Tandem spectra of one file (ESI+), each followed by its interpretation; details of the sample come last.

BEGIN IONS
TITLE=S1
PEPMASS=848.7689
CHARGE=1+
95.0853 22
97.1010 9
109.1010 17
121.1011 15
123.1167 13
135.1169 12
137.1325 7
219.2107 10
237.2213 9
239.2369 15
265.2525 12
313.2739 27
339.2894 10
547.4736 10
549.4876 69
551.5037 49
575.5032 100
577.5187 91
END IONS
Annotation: Lipid: TG 50:2 (C53H98O6, [M+NH4]+). Elutes at 27.7 min.
Assigned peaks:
95.0853: C7H11+
97.1010: C7H13+
109.1010: C8H13+
121.1011: C9H13+
123.1167: C9H15+
135.1169: C10H15+
137.1325: C10H17+
219.2107: C16H27+
237.2213: C16H29O+
239.2369: C16H31O+
265.2525: C18H33O+
313.2739: C19H37O3+
339.2894: C21H39O3+
547.4736: C35H63O4+
549.4876: C35H65O4+
551.5037: C35H67O4+
575.5032: C37H67O4+
577.5187: C37H69O4+

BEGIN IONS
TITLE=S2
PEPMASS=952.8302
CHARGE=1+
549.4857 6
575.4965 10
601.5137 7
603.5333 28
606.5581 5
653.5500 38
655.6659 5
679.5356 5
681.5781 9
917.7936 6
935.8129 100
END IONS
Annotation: Lipid: TG 58:6 (C61H106O6, [M+NH4]+). Elutes at 27.8 min.
Assigned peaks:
549.4857: C35H65O4+
603.5333: C39H71O4+
653.5500: C43H73O4+
917.7936: C61H105O5+

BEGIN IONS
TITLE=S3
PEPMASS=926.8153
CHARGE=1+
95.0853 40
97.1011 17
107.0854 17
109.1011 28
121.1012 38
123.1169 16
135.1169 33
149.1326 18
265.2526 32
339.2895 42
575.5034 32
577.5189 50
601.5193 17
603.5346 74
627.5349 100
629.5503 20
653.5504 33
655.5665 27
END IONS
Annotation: Lipid: TG 56:5 (C59H104O6, [M+NH4]+). Elutes at 27.7 min.
Assigned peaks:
95.0853: C7H11+
97.1011: C7H13+
107.0854: C8H11+
109.1011: C8H13+
121.1012: C9H13+
123.1169: C9H15+
135.1169: C10H15+
149.1326: C11H17+
265.2526: C18H33O+
339.2895: C21H39O3+
575.5034: C37H67O4+
577.5189: C37H69O4+
601.5193: C39H69O4+
603.5346: C39H71O4+
627.5349: C41H71O4+
629.5503: C41H73O4+
653.5504: C43H73O4+
655.5665: C43H75O4+

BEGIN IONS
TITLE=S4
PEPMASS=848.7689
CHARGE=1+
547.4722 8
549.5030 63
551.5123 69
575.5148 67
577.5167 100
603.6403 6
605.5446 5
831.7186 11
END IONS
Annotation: triacylglycerol; TG 50:2; C53H98O6; [M+NH4]+. Elutes at 27.7 min.
Assigned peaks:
547.4722: C35H63O4+
577.5167: C37H69O4+

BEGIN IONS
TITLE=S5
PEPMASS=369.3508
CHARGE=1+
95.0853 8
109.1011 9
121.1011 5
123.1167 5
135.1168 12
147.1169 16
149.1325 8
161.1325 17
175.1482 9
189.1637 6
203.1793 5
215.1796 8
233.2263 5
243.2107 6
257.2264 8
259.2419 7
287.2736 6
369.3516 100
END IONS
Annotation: Composition C27H45+; not identified further. Class: Steroids and steroid derivatives. Elutes at 27.8 min.
Assigned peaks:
95.0853: C7H11+
109.1011: C8H13+
121.1011: C9H13+
123.1167: C9H15+
135.1168: C10H15+
147.1169: C11H15+
149.1325: C11H17+
161.1325: C12H17+
175.1482: C13H19+
189.1637: C14H21+
203.1793: C15H23+
215.1796: C16H23+
233.2263: C17H29+
243.2107: C18H27+
257.2264: C19H29+
259.2419: C19H31+
287.2736: C21H35+
369.3516: precursor

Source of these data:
Organism or sample type: Homo sapiens
MS platform: LTQ Orbitrap Velos
Material: cultured cells (lipid extract)
Time: 48 h post infection
Treatment: Zika virus infection
Strain: Huh7 cell line
Method: positive ion mode lipidomics, LC-MS/MS
Project: A global lipid map defines a network essential for Zika virus replication
